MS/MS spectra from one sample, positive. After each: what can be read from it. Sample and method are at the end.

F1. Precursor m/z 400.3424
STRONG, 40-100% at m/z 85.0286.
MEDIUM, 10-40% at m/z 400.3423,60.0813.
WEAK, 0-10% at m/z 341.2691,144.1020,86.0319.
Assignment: Ion formula C23H46NO4+; adduct and structure open. Class: Fatty Acyls. Retention 402 s.
Peak assignments: 400.3423 = C23H46NO4+ (precursor) | 341.2691 = C20H37O4+ | 85.0286 = C4H5O2+ | 60.0813 = C3H10N+

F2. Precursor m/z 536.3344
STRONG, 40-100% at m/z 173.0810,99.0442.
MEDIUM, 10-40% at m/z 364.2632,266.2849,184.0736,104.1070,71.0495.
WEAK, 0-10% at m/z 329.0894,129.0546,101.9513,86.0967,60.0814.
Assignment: Ion formula C26H51NO8P+; adduct and structure open. Retention 403 s.
Peak assignments: 266.2849 = C18H36N+ | 184.0736 = C5H15NO4P+ | 173.0810 = C8H13O4+ | 129.0546 = C6H9O3+ | 104.1070 = C5H14NO+ | 99.0442 = C5H7O2+ | 86.0967 = C5H12N+ | 71.0495 = C4H7O+

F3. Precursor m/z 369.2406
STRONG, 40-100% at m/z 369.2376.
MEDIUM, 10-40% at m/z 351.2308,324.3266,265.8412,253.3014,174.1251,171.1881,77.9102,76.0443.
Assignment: Unknown. Retention 403 s.

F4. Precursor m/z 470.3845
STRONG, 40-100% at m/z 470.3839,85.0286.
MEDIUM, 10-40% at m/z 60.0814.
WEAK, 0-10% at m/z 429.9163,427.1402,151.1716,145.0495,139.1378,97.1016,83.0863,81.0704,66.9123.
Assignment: Level 3: CAR 20:1;O | C27H51NO5 | [M+H]+. Retention 406 s.
Peak assignments: 470.3839 = C27H52NO5+ (precursor) | 145.0495 = C6H9O4+ | 85.0286 = C4H5O2+ | 60.0814 = C3H10N+

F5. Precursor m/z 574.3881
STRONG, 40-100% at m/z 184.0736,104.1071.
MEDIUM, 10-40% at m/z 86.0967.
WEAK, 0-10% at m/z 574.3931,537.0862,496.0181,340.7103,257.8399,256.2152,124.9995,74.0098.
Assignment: Lipid: LPC 22:3 (C30H56NO7P, [M+H]+). Retention 408 s.
Peak assignments: 574.3931 = C30H57NO7P+ (precursor) | 184.0736 = C5H15NO4P+ | 104.1071 = C5H14NO+ | 86.0967 = C5H12N+

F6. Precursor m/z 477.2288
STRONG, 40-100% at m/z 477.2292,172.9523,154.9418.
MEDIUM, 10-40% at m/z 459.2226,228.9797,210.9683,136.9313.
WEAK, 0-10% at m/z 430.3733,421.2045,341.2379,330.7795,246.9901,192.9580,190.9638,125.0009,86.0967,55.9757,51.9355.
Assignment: Unknown. Retention 408 s.

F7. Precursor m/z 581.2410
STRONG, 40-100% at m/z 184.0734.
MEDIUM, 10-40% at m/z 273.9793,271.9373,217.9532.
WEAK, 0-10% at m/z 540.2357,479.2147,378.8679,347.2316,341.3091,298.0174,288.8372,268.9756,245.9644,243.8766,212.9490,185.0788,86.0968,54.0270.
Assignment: Unassigned. Retention 408 s.

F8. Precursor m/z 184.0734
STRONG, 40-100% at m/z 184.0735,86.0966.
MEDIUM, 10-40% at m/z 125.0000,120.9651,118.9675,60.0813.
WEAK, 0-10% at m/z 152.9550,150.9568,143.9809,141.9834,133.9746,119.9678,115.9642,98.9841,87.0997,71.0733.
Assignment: Ion formula C5H15NO4P+; adduct and structure open. Class: Organonitrogen compounds. Retention 412 s.
Peak assignments: 184.0735 = C5H15NO4P+ (precursor) | 125.0000 = C2H6O4P+ | 98.9841 = H4O4P+ | 86.0966 = C5H12N+ | 60.0813 = C3H10N+

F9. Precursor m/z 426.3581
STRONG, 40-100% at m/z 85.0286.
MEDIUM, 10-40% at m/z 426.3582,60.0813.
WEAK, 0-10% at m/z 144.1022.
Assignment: Ion formula C25H48NO4+; adduct and structure open. Class: Fatty Acyls. Retention 413 s.
Peak assignments: 426.3582 = C25H48NO4+ (precursor) | 85.0286 = C4H5O2+ | 60.0813 = C3H10N+

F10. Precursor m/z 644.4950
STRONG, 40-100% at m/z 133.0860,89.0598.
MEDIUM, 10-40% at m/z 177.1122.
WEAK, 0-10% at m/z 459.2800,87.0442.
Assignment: Ion C32H70NO11+, likely [M+NH4]+ of C32H66O11; structure open. Retention 415 s.
Peak assignments: 459.2800 = C20H43O11+ | 177.1122 = C8H17O4+ | 133.0860 = C6H13O3+ | 89.0598 = C4H9O2+ | 87.0442 = C4H7O2+
Structure candidates for C32H66O11 [M+NH4]+, most likely first: CCCCCCCCCCCCOCCOCCOCCOCCOCCOCCOCCOCCOCCOCCO: 37% | CC(C)CC(C)CC(CC(C)C)OCCOCCOCCOCCOCCOCCOCCOCCOCCOCCO: 6% | CCCCCCCCCCC(C)OCCOCCOCCOCCOCCOCCOCCOCCOCCOCCO (in silico): 4% | other: 53%

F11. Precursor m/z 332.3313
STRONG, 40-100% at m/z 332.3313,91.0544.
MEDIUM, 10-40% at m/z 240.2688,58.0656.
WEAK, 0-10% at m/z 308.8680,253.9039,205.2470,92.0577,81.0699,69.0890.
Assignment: Ion formula C23H42N+; adduct and structure open. Class: Benzene and substituted derivatives. Retention 415 s.
Peak assignments: 332.3313 = C23H42N+ (precursor) | 240.2688 = C16H34N+ | 91.0544 = C7H7+ | 81.0699 = C6H9+ | 58.0656 = C3H8N+

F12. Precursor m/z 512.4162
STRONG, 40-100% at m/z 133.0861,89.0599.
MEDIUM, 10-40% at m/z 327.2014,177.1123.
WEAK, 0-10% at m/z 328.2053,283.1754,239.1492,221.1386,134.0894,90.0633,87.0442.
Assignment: Ion C26H58NO8+, likely [M+NH4]+ of C26H54O8; structure open. Retention 419 s.
Peak assignments: 327.2014 = C14H31O8+ | 177.1123 = C8H17O4+ | 133.0861 = C6H13O3+ | 89.0599 = C4H9O2+
Structure candidates for C26H54O8 [M+NH4]+, most likely first: Dodecylheptaglycol, CCCCCCCCCCCCOCCOCCOCCOCCOCCOCCOCCO: 30% | CCCCCCCCCCC(C)OCCOCCOCCOCCOCCOCCOCCO (in silico): 5% | other: 65%

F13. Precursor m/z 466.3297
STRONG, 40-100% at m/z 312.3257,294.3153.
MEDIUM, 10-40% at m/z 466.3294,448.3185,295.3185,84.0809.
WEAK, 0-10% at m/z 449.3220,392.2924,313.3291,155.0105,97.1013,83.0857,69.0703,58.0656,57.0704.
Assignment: Ion C23H49NO6P+, likely [M+H]+ of C23H48NO6P; structure open. Retention 419 s.
Peak assignments: 466.3294 = C23H49NO6P+ (precursor) | 448.3185 = C23H47NO5P+ | 392.2924 = C20H43NO4P+ | 312.3257 = C20H42NO+ | 294.3153 = C20H40N+ | 155.0105 = C3H8O5P+ | 84.0809 = C5H10N+
Structure candidates for C23H48NO6P [M+H]+, most likely first: CCCCCCCCC=CCCCCCCCCNCCOP(=O)(O)OCC(O)CO (in silico): 9% | other: 91%

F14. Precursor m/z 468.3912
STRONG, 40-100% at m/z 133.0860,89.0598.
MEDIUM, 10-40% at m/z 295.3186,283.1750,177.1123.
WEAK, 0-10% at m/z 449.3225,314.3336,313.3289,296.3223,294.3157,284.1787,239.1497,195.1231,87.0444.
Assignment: Ion C24H54NO7+, likely [M+NH4]+ of C24H50O7; structure open. Retention 419 s.
Peak assignments: 283.1750 = C12H27O7+ | 195.1231 = C8H19O5+
Structure candidates for C24H50O7 [M+NH4]+, most likely first: Hexaethylene glycol monododecyl ether, CCCCCCCCCCCCOCCOCCOCCOCCOCCOCCO: 15% | CCCCCCCCCCC(C)OCCOCCOCCOCCOCCOCCO (in silico): 5% | CCCCCCCC(CCCC)OCCOCCOCCOCCOCCOCCO: 4% | other: 76%

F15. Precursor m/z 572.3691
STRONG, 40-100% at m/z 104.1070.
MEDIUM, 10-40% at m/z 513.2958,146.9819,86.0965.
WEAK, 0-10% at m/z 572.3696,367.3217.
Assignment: Ion C28H56NNaO7P+, likely [M+Na]+ of C28H56NO7P; structure open. Class: Glycerophospholipids. Retention 420 s.
Peak assignments: 572.3696 = C28H56NNaO7P+ (precursor) | 513.2958 = C25H47NaO7P+ | 146.9819 = C2H5NaO4P+ | 104.1070 = C5H14NO+ | 86.0965 = C5H12N+

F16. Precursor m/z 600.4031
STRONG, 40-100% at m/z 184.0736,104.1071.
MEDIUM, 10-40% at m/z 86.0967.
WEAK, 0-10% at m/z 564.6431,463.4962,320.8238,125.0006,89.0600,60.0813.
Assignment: Lipid: LPC 24:4 (C32H58NO7P, [M+H]+). Retention 421 s.
Peak assignments: 184.0736 = C5H15NO4P+ | 125.0006 = C2H6O4P+ | 104.1071 = C5H14NO+ | 86.0967 = C5H12N+ | 60.0813 = C3H10N+

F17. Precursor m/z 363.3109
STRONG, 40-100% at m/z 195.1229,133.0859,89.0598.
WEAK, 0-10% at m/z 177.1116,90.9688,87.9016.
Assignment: Ion C20H43O5+, likely [M+H]+ of C20H42O5; structure open. Retention 423 s.
Peak assignments: 195.1229 = C8H19O5+
Structure candidates for C20H42O5 [M+H]+, most likely first: 3,6,9,12-Tetraoxatetracosan-1-ol, CCCCCCCCCCCCOCCOCCOCCOCCO: 30% | 2-[2-[2-(2-dodecan-2-yloxyethoxy)ethoxy]ethoxy]ethanol, CCCCCCCCCCC(C)OCCOCCOCCOCCO: 8% | other: 62%

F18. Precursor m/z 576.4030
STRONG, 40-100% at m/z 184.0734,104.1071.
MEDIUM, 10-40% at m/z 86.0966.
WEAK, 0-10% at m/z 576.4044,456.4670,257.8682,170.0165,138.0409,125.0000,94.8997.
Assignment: Level 3: LPC 22:2 | C30H58NO7P | [M+H]+. Retention 431 s.
Peak assignments: 576.4044 = C30H59NO7P+ (precursor) | 184.0734 = C5H15NO4P+ | 125.0000 = C2H6O4P+ | 104.1071 = C5H14NO+ | 86.0966 = C5H12N+

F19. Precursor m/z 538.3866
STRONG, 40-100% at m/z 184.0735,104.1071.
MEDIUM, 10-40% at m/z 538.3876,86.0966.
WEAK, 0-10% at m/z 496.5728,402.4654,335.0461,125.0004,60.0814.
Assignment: Lipid: LPC 19:0 (C27H56NO7P, [M+H]+). Retention 432 s.
Peak assignments: 538.3876 = C27H57NO7P+ (precursor) | 184.0735 = C5H15NO4P+ | 125.0004 = C2H6O4P+ | 104.1071 = C5H14NO+ | 86.0966 = C5H12N+ | 60.0814 = C3H10N+

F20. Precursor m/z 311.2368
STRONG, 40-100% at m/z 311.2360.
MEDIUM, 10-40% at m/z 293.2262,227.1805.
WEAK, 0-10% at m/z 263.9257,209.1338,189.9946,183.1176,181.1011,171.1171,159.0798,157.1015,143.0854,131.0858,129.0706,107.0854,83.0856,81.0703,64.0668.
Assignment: Ion formula C22H31O+; adduct and structure open. Retention 435 s.
Peak assignments: 311.2360 = C22H31O+ (precursor) | 293.2262 = C22H29+ | 227.1805 = C17H23+ | 183.1176 = C14H15+ | 181.1011 = C14H13+ | 171.1171 = C13H15+ | 159.0798 = C11H11O+ | 157.1015 = C12H13+ | 143.0854 = C11H11+ | 131.0858 = C10H11+ | 129.0706 = C10H9+ | 107.0854 = C8H11+ | 83.0856 = C6H11+ | 81.0703 = C6H9+
Structure candidates for C22H34O3 [M+H-2H2O]+, most likely first: CCCCCC(O)C=CC1C2C=CC(C2)C1CC=CCCCC(=O)O: 14% | other: 86%

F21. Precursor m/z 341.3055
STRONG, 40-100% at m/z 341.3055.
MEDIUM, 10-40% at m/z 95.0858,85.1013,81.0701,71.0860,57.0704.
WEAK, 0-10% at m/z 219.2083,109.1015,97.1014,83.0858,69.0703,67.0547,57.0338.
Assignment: Ion formula C21H41O3+; adduct and structure open. Retention 436 s.
Peak assignments: 341.3055 = C21H41O3+ (precursor) | 109.1015 = C8H13+ | 97.1014 = C7H13+ | 95.0858 = C7H11+ | 85.1013 = C6H13+ | 83.0858 = C6H11+ | 81.0701 = C6H9+ | 71.0860 = C5H11+ | 69.0703 = C5H9+ | 67.0547 = C5H7+ | 57.0704 = C4H9+ | 57.0338 = C3H5O+

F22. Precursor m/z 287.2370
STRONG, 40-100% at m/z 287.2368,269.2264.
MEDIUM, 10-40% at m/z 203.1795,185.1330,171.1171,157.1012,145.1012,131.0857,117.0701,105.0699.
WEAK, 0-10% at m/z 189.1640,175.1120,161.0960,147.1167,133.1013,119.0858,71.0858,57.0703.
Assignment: Ion formula C20H31O+; adduct and structure open. Retention 438 s.
Peak assignments: 287.2368 = C20H31O+ (precursor) | 269.2264 = C20H29+ | 203.1795 = C15H23+ | 189.1640 = C14H21+ | 185.1330 = C14H17+ | 175.1120 = C12H15O+ | 171.1171 = C13H15+ | 161.0960 = C11H13O+ | 157.1012 = C12H13+ | 147.1167 = C11H15+ | 145.1012 = C11H13+ | 133.1013 = C10H13+ | 131.0857 = C10H11+ | 119.0858 = C9H11+ | 117.0701 = C9H9+ | 105.0699 = C8H9+ | 71.0858 = C5H11+ | 57.0703 = C4H9+

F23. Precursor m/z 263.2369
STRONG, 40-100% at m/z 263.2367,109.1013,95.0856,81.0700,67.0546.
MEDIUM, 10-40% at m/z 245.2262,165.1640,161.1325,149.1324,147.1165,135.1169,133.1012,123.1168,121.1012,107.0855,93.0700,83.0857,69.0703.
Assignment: Ion formula C18H31O+; adduct and structure open. Class: Fatty Acyls. Retention 440 s.
Peak assignments: 263.2367 = C18H31O+ (precursor) | 245.2262 = C18H29+ | 165.1640 = C12H21+ | 161.1325 = C12H17+ | 149.1324 = C11H17+ | 147.1165 = C11H15+ | 135.1169 = C10H15+ | 133.1012 = C10H13+ | 123.1168 = C9H15+ | 121.1012 = C9H13+ | 109.1013 = C8H13+ | 107.0855 = C8H11+ | 95.0856 = C7H11+ | 93.0700 = C7H9+ | 83.0857 = C6H11+ | 81.0700 = C6H9+ | 69.0703 = C5H9+ | 67.0546 = C5H7+

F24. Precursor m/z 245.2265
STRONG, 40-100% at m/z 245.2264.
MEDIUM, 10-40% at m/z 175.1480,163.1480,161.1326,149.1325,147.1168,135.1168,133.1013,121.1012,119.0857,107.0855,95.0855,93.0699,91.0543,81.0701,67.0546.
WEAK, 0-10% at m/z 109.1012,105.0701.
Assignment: Ion formula C18H29+; adduct and structure open. Retention 440 s.
Peak assignments: 245.2264 = C18H29+ (precursor) | 175.1480 = C13H19+ | 163.1480 = C12H19+ | 161.1326 = C12H17+ | 149.1325 = C11H17+ | 147.1168 = C11H15+ | 135.1168 = C10H15+ | 133.1013 = C10H13+ | 121.1012 = C9H13+ | 119.0857 = C9H11+ | 109.1012 = C8H13+ | 107.0855 = C8H11+ | 105.0701 = C8H9+ | 95.0855 = C7H11+ | 93.0699 = C7H9+ | 91.0543 = C7H7+ | 81.0701 = C6H9+ | 67.0546 = C5H7+

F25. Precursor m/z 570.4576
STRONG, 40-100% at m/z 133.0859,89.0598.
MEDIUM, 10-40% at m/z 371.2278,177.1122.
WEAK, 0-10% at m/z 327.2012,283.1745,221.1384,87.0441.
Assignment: Ion C29H64NO9+, likely [M+NH4]+ of C29H60O9; structure open. Retention 440 s.
Peak assignments: 371.2278 = C16H35O9+ | 177.1122 = C8H17O4+ | 133.0859 = C6H13O3+ | 89.0598 = C4H9O2+ | 87.0441 = C4H7O2+
Structure candidates for C29H60O9 [M+NH4]+, most likely first: CCCCCCCCCCCC(C)OCCOCCOCCOCCOCCOCCOCCOCCO: 26% | CCCCCCCCCCCCCOCCOCCOCCOCCOCCOCCOCCOCCO: 14% | CCCCCCCCCCC(CC)OCCOCCOCCOCCOCCOCCOCCOCCO (in silico): 4% | CCCCCCC(CCCCCC)OCCOCCOCCOCCOCCOCCOCCOCCO (in silico): 3% | other: 53%

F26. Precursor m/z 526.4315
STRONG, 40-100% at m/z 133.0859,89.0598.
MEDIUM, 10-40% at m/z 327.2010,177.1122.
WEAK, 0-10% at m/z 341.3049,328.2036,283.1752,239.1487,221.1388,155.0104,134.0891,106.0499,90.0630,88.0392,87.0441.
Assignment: Ion C27H60NO8+, likely [M+NH4]+ of C27H56O8; structure open. Class: Organooxygen compounds. Retention 443 s.
Peak assignments: 327.2010 = C14H31O8+
Structure candidates for C27H56O8 [M+NH4]+, most likely first: CCCCCCCCCCCCCOCCOCCOCCOCCOCCOCCOCCO: 19% | CCCCCCCCCCCC(C)OCCOCCOCCOCCOCCOCCOCCO (in silico): 10% | other: 71%

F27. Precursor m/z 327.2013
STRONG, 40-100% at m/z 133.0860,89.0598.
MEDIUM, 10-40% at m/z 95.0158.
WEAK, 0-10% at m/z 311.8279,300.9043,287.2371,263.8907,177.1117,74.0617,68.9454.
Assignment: Best structure, with high confidence: heptaethylene glycol, OCCOCCOCCOCCOCCOCCOCCO (C14H30O8, [M+H]+). Class: Organooxygen compounds. Retention 444 s.
Peak assignments: 177.1117 = C8H17O4+ (*CCOCCOCCOCCO) | 133.0860 = C6H13O3+ (*CCOCCOCCO) | 89.0598 = C4H9O2+ (*CCOCCO)
Structure candidates for C14H30O8 [M+H]+, most likely first: heptaethylene glycol, OCCOCCOCCOCCOCCOCCOCCO: 95% | other: 5%

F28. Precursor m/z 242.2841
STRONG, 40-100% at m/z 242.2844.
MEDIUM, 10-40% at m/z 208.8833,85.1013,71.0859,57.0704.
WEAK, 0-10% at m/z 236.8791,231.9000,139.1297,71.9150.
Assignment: Ion formula C16H36N+; adduct and structure open. Retention 445 s.
Peak assignments: 242.2844 = C16H36N+ (precursor) | 85.1013 = C6H13+ | 71.0859 = C5H11+ | 57.0704 = C4H9+

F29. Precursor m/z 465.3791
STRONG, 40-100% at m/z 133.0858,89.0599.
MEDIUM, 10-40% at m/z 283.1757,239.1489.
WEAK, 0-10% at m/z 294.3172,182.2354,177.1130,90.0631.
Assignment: Ion C25H53O7+, likely [M+H]+ of C25H52O7; structure open. Retention 445 s.
Peak assignments: 283.1757 = C12H27O7+ | 239.1489 = C10H23O6+
Structure candidates for C25H52O7 [M+H]+, most likely first: CCCCCCCCCCCCCOCCOCCOCCOCCOCCOCCO: 18% | CCCCCCCCCCCC(C)OCCOCCOCCOCCOCCOCCO (in silico): 9% | other: 73%

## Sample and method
Organism or sample type: Mus musculus
Mass spectrometer: Q Exactive
Sex: female
Material: uterus
Extract: methanol-water (1:1)
Method: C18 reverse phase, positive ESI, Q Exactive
Title: ABX 3D Mouse Plates 17-21
Keywords: Antibiotics, mouse models
MassIVE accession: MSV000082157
